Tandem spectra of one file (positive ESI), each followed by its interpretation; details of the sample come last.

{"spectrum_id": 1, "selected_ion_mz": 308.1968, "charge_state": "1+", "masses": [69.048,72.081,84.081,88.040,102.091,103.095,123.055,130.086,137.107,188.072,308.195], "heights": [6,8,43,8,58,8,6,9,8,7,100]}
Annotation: Ion formula C16H26N3O3+; adduct and structure open. It comes off at 0.7 min.
Assigned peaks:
- 72.081 C4H10N+
- 84.081 C5H10N+
- 88.040 C3H6NO2+
- 102.091 C5H12NO+
- 123.055 C6H7N2O+ (C10H19NO2 lost)
- 130.086 C6H12NO2+ (C10H14N2O lost)
- 137.107 C8H13N2+ (C8H13NO3 lost)
- 308.195 C16H26N3O3+ precursor

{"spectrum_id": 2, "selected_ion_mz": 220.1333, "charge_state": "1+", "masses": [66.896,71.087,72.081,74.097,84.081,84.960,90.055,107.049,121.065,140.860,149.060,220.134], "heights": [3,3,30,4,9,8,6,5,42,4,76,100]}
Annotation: Ion formula C13H18NO2+; adduct and structure open. It comes off at 0.8 min.
Assigned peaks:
- 72.081 C4H10N+ (C9H8O2 lost)
- 74.097 C4H12N+ (C9H6O2 lost)
- 84.081 C5H10N+ (C8H8O2 lost)
- 90.055 C3H8NO2+ (C10H10 lost)
- 107.049 C7H7O+ (C6H11NO lost)
- 121.065 C8H9O+ (C5H9NO lost)
- 149.060 C9H9O2+ (C4H9N lost)
- 220.134 C13H18NO2+ precursor

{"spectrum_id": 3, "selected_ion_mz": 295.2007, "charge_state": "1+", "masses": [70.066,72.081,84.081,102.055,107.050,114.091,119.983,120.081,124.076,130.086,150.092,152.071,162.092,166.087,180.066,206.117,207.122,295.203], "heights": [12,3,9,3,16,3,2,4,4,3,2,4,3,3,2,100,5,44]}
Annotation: C16H27N2O3+; most likely C16H26N2O3 as [M+H]+. No structure assigned. It comes off at 0.9 min.
Assigned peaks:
- 70.066 C4H8N+
- 84.081 C5H10N+
- 107.050 C7H7O+ (C9H20N2O2 lost)
- 124.076 C7H10NO+ (C9H17NO2 lost)
- 206.117 C12H16NO2+ (C4H11NO lost)
- 295.203 C16H27N2O3+ precursor

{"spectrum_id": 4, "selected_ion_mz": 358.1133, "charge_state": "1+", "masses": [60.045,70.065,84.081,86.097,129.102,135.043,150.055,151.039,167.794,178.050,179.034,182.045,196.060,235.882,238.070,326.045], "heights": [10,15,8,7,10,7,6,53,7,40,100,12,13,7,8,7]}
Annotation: Ion formula C15H20NO9+; adduct and structure open. Likely class: Carboxylic acids and derivatives. It comes off at 0.9 min.
Assigned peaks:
- 60.045 C2H6NO+
- 70.065 C4H8N+
- 84.081 C5H10N+
- 86.097 C5H12N+
- 135.043 C8H7O2+
- 150.055 C8H8NO2+
- 151.039 C8H7O3+
- 178.050 C9H8NO3+ (C6H12O6 lost)
- 179.034 C9H7O4+ (C6H13NO5 lost)
- 182.045 C8H8NO4+ (C7H12O5 lost)
- 196.060 C9H10NO4+ (C6H10O5 lost)
- 238.070 C11H12NO5+ (C4H8O4 lost)

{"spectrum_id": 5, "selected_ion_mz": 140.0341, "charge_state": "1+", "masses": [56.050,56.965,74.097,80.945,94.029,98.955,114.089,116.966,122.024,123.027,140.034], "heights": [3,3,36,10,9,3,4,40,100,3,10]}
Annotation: C6H6NO3+; most likely C6H5NO3 as [M+H]+. No structure assigned. It comes off at 1.0 min.
Assigned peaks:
- 94.029 C5H4NO+ (CH2O2 lost)
- 122.024 C6H4NO2+ (H2O lost)
- 140.034 C6H6NO3+ precursor
Ranked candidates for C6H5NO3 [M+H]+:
- 2-hydroxy-2H-pyridine-5-carboxylic acid, O=C(O)C1=C=NC(O)C=C1: 0.06
- 5-formyl-1H-pyrrole-2-carboxylic acid, O=Cc1ccc(C(=O)O)[nH]1: 0.05
- something else: 0.89

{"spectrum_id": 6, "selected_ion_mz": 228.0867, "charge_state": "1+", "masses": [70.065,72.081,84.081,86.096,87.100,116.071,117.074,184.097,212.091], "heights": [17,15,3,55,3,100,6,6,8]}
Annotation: C10H14NO5+; most likely C10H13NO5 as [M+H]+. No structure assigned. Likely class: Carboxylic acids and derivatives. It comes off at 1.1 min.
Assigned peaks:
- 70.065 C4H8N+ (C6H6O5 lost)
- 72.081 C4H10N+ (C6H4O5 lost)
- 116.071 C5H10NO2+ (C5H4O3 lost)
- 184.097 C9H14NO3+ (CO2 lost)

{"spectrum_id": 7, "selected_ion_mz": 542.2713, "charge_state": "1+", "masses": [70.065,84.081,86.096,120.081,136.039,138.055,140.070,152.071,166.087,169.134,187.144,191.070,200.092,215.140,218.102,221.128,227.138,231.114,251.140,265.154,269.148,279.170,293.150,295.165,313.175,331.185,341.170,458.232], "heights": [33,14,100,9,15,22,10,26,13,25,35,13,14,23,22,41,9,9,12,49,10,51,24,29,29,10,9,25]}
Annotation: C25H40N3O10+; most likely C25H39N3O10 as [M+H]+. No structure assigned. It comes off at 2.8 min.
Assigned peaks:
- 70.065 C4H8N+
- 84.081 C5H10N+
- 86.096 C5H12N+
- 120.081 C8H10N+
- 136.039 C7H6NO2+
- 138.055 C7H8NO2+
- 140.070 C7H10NO2+
- 152.071 C8H10NO2+
- 166.087 C9H12NO2+
- 169.134 C9H17N2O+
- 187.144 C9H19N2O2+
- 191.070 C11H11O3+
- 200.092 C9H14NO4+
- 218.102 C9H16NO5+
- 221.128 C12H17N2O2+
- 227.138 C11H19N2O3+
- 265.154 C14H21N2O3+
- 269.148 C13H21N2O4+
- 279.170 C15H23N2O3+
- 293.150 C15H21N2O4+
- 295.165 C15H23N2O4+
- 313.175 C15H25N2O5+
- 331.185 C15H27N2O6+
- 341.170 C16H25N2O6+
Ranked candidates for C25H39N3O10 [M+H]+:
- CC(C)CC(NC(=O)C(NCC(=O)C(O)C(O)C(O)CO)C(C)O)C(=O)NC(Cc1ccccc1)C(=O)O (in silico): 0.16
- CCC(C)C(NC(=O)C(NCC(=O)C(O)C(O)C(O)CO)C(C)O)C(=O)NC(Cc1ccccc1)C(=O)O (in silico): 0.03
- something else: 0.81

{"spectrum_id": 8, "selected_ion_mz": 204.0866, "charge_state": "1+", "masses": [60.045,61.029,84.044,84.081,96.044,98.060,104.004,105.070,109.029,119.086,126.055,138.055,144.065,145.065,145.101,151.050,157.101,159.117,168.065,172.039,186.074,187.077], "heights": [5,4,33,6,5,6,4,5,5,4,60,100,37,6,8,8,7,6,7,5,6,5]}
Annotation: C8H15NO6, seen as [M+H-H2O]+. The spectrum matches N-acetylglucosamine, CC(=O)NC1C(O)OC(CO)C(O)C1O (MSI level 2). Class: Organic oxygen compounds / Organooxygen compounds. It comes off at 2.8 min.
Assigned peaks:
- 60.045 C2H6NO+ (C6H8O4 lost)
- 61.029 C2H5O2+ (C6H9NO3 lost)
- 84.044 C4H6NO+ (C4H8O4 lost)
- 96.044 C5H6NO+ (C3H8O4 lost)
- 98.060 C5H8NO+ (C3H6O4 lost)
- 109.029 C6H5O2+ (C2H9NO3 lost)
- 126.055 C6H8NO2+ (C2H6O3 lost)
- 138.055 C7H8NO2+ (CH6O3 lost)
- 144.065 C6H10NO3+ (C2H4O2 lost)
- 168.065 C8H10NO3+ (2 H2O lost)

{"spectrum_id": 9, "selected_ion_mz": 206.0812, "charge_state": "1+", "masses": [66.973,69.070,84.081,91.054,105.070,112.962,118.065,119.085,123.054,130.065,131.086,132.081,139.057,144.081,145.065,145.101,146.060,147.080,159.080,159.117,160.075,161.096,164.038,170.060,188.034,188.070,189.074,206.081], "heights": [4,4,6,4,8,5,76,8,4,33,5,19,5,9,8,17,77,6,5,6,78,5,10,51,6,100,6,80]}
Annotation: Putatively Indolelactic acid (C11H11NO3, [M+H]+): O=C(O)C(O)Cc1c[nH]c2ccccc12 Isomers are not excluded. Compound class: Indoles and derivatives. It comes off at 2.8 min.
Assigned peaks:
- 118.065 C8H8N+ (C3H4O3 lost)
- 130.065 C9H8N+ indolylmethyl (quinolinium)
- 132.081 C9H10N+ (C2H2O3 lost)
- 144.081 C10H10N+ (CH2O3 lost)
- 146.060 C9H8NO+ (C2H4O2 lost)
- 160.075 C10H10NO+ (CH2O2 lost)
- 170.060 C11H8NO+ (2 H2O lost)
- 188.070 C11H10NO2+ (H2O lost)
- 206.081 C11H12NO3+ precursor

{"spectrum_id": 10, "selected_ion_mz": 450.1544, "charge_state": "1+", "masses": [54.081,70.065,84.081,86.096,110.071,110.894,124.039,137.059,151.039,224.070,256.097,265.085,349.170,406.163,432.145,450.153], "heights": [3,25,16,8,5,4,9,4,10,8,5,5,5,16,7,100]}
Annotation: Best formula C25H23NO7 as [M+H]+; not identified further. It comes off at 3.0 min.
Assigned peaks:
- 70.065 C4H8N+
- 84.081 C5H10N+
- 86.096 C5H12N+
- 124.039 C6H6NO2+
- 137.059 C8H9O2+
- 151.039 C8H7O3+
- 224.070 C14H10NO2+
- 256.097 C15H14NO3+ (C10H10O4 lost)
- 265.085 C17H13O3+ (C8H11NO4 lost)
- 406.163 C24H24NO5+ (CO2 lost)
- 432.145 C25H22NO6+ (H2O lost)
- 450.153 C25H24NO7+ precursor

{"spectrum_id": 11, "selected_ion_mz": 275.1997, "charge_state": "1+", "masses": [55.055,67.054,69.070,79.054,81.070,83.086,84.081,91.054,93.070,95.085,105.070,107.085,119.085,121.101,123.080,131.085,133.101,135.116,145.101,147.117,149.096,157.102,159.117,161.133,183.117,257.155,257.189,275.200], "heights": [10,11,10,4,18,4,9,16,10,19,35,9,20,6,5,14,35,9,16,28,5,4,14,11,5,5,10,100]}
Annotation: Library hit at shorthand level: FA 18:4;O | C18H28O3 | [M+H-H2O]+. Belongs to fatty acid. It comes off at 3.4 min.
Assigned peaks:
- 55.055 C4H7+
- 67.054 C5H7+
- 69.070 C5H9+
- 79.054 C6H7+ (C12H20O2 lost)
- 81.070 C6H9+ (C12H18O2 lost)
- 83.086 C6H11+ (C12H16O2 lost)
- 91.054 C7H7+ (C11H20O2 lost)
- 93.070 C7H9+ (C11H18O2 lost)
- 95.085 C7H11+ (C11H16O2 lost)
- 105.070 C8H9+ (C10H18O2 lost)
- 107.085 C8H11+ (C10H16O2 lost)
- 119.085 C9H11+ (C9H16O2 lost)
- 121.101 C9H13+ (C9H14O2 lost)
- 123.080 C8H11O+ (C10H16O lost)
- 131.085 C10H11+ (C8H16O2 lost)
- 133.101 C10H13+ (C8H14O2 lost)
- 135.116 C10H15+ (C8H12O2 lost)
- 145.101 C11H13+ (C7H14O2 lost)
- 147.117 C11H15+ (C7H12O2 lost)
- 149.096 C10H13O+ (C8H14O lost)
- 157.102 C12H13+ (C6H14O2 lost)
- 159.117 C12H15+ (C6H12O2 lost)
- 161.133 C12H17+ (C6H10O2 lost)
- 257.189 C18H25O+ (H2O lost)
- 275.200 C18H27O2+ precursor

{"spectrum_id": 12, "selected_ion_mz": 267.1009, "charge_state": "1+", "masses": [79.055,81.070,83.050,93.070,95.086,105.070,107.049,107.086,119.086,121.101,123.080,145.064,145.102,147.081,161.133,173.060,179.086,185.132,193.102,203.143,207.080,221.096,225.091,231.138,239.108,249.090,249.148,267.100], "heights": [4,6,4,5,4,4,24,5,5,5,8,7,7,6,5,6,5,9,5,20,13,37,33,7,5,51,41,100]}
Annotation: Ion formula C17H15O3+; adduct and structure open. It comes off at 3.4 min.
Assigned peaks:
- 79.055 C6H7+ (C11H8O3 lost)
- 81.070 C6H9+ (C11H6O3 lost)
- 83.050 C5H7O+ (C12H8O2 lost)
- 93.070 C7H9+ (C10H6O3 lost)
- 105.070 C8H9+ (C9H6O3 lost)
- 107.049 C7H7O+ (C10H8O2 lost)
- 119.086 C9H11+ (C8H4O3 lost)
- 145.064 C10H9O+ (C7H6O2 lost)
- 147.081 C10H11O+ (C7H4O2 lost)
- 173.060 C11H9O2+ (C6H6O lost)
- 179.086 C14H11+ (C3H4O3 lost)
- 193.102 C15H13+ (C2H2O3 lost)
- 207.080 C15H11O+ (C2H4O2 lost)
- 221.096 C16H13O+ (CH2O2 lost)
- 225.091 C15H13O2+ (C2H2O lost)
- 249.090 C17H13O2+ (H2O lost)
- 267.100 C17H15O3+ precursor

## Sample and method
Organism: Mus musculus
Mass spectrometer: Q Exactive
Sample metadata: sleep: sleep deprivation; time: pre sleep deprivation; material: stool; method: C18 reverse phase, positive mode, Q Exactive; latitude and longitude as deposited: 42.06 N, 87.67 W; treatment: BBS (control); strain: C57BL/6N; extract: methanol-water (1:1)
Study: ONR Primary - Stool
Tags: sleep, GNPS, ONR, Stool, Metabolomics
MassIVE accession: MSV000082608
